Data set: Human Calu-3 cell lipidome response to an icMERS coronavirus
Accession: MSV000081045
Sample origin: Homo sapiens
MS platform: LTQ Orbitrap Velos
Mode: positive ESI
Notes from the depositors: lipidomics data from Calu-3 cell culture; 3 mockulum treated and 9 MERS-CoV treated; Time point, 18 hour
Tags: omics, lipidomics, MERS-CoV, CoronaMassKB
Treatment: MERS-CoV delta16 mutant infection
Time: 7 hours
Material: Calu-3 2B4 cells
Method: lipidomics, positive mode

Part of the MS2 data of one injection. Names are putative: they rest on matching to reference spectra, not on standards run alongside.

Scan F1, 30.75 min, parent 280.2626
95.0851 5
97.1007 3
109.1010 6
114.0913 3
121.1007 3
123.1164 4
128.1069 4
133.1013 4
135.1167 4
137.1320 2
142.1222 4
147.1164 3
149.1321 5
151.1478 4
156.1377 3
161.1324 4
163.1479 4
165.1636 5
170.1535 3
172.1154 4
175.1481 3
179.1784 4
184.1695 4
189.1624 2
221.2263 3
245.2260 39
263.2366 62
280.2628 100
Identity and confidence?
The ion is C18H34NO+. Confidence 1.00.

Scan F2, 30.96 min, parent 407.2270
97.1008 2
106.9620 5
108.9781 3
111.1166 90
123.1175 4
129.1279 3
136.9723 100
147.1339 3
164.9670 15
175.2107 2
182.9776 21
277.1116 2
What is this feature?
Ion C20H39O4S2+, likely [M+H]+ of C20H38O4S2; structure open. Confidence 0.97.
Candidates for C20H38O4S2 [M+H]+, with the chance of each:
- CCCCC(CC)COC(=O)CSSCC(=O)OCC(CC)CCCC (0.26)
- CC(C)CCCCCOC(=O)CSSCC(=O)OCCCCCC(C)C (0.12)
- octyl 2-[(2-octoxy-2-oxoethyl)disulfanyl]acetate, CCCCCCCCOC(=O)CSSCC(=O)OCCCCCCCC (0.06)
- none of these (0.56)

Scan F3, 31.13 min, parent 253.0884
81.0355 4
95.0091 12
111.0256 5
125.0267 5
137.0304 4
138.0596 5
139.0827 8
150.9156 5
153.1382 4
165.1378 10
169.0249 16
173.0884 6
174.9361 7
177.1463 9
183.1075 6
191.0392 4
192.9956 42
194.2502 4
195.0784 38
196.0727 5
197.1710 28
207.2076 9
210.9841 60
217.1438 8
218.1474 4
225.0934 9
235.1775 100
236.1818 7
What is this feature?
No annotation.

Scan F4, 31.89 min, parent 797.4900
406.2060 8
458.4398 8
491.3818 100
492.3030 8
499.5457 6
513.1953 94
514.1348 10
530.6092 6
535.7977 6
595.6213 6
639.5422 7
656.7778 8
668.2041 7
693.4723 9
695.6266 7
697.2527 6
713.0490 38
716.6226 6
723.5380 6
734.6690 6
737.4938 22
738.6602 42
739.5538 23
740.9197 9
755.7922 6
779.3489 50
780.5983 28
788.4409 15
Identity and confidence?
Not annotated.

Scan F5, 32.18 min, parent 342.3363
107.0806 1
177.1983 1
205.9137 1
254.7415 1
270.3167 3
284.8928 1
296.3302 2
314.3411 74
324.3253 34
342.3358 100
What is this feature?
Ion C21H44NO2+, likely [M+H]+ of C21H43NO2; structure open. Confidence 0.89.

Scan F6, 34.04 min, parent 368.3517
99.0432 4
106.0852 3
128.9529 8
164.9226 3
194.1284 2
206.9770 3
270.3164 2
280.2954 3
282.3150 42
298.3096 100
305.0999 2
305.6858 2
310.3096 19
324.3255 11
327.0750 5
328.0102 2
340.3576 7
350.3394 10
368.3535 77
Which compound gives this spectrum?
The ion is C23H46NO2+. Confidence 0.99.

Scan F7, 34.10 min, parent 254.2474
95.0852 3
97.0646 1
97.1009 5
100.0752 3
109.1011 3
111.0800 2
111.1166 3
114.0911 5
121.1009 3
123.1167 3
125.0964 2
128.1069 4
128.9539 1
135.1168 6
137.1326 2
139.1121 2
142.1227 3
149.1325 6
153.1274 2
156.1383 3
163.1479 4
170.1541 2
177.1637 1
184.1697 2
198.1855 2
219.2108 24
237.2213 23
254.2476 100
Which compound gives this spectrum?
Fragments: 237.2213 C16H29O+, 219.2108 C16H27+. Ion C16H32NO+, likely [M+H]+ of C16H31NO; structure open. Class: Fatty Acyls. Confidence 0.91.

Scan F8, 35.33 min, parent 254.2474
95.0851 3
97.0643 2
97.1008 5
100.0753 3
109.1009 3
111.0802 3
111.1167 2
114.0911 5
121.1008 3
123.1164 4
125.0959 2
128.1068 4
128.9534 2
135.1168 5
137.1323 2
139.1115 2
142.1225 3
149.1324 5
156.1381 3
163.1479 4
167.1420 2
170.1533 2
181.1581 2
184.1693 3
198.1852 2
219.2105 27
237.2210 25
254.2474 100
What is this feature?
Assigned ions: 237.2210 C16H29O+, 219.2105 C16H27+, 135.1168 C10H15+, 128.1068 C7H14NO+, 114.0911 C6H12NO+, 97.1008 C7H13+. Ion C16H32NO+, likely [M+H]+ of C16H31NO; structure open. Class: Fatty Acyls. Confidence 0.91.

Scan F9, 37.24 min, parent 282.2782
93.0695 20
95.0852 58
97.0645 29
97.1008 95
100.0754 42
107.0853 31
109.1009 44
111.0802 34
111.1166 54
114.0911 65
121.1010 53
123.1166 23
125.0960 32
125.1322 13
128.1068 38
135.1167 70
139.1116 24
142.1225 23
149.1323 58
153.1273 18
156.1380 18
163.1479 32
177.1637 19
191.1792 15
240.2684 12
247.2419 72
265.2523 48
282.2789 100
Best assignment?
Lipid FA 18:1 amide (C18H35NO, [M+H]+), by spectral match. Double-bond position and branching are not determined. Class: fatty acid amide.

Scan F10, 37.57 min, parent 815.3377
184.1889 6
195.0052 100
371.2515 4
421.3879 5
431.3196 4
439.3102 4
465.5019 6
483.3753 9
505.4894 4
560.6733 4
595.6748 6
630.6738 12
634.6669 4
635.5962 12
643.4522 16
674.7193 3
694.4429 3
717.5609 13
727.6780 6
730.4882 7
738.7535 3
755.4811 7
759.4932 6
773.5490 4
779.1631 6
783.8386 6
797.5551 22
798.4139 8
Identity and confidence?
Not annotated.

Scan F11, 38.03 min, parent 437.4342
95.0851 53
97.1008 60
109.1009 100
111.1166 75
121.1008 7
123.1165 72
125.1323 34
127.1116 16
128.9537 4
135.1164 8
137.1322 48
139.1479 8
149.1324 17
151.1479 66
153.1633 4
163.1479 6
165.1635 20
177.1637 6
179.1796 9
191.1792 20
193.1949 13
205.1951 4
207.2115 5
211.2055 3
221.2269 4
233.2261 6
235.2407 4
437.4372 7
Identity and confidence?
The ion is C29H57O2+. Confidence 0.96.

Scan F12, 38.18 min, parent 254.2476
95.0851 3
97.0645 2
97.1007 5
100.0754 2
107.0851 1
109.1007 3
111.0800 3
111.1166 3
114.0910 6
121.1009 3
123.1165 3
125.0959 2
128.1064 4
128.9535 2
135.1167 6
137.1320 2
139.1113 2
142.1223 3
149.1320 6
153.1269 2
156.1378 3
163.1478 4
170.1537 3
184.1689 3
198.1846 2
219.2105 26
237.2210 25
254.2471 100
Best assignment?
Fragment formulas: 237.2210 C16H29O+, 219.2105 C16H27+, 135.1167 C10H15+, 114.0910 C6H12NO+. Ion C16H32NO+, likely [M+H]+ of C16H31NO; structure open. Class: Fatty Acyls. Confidence 0.91.
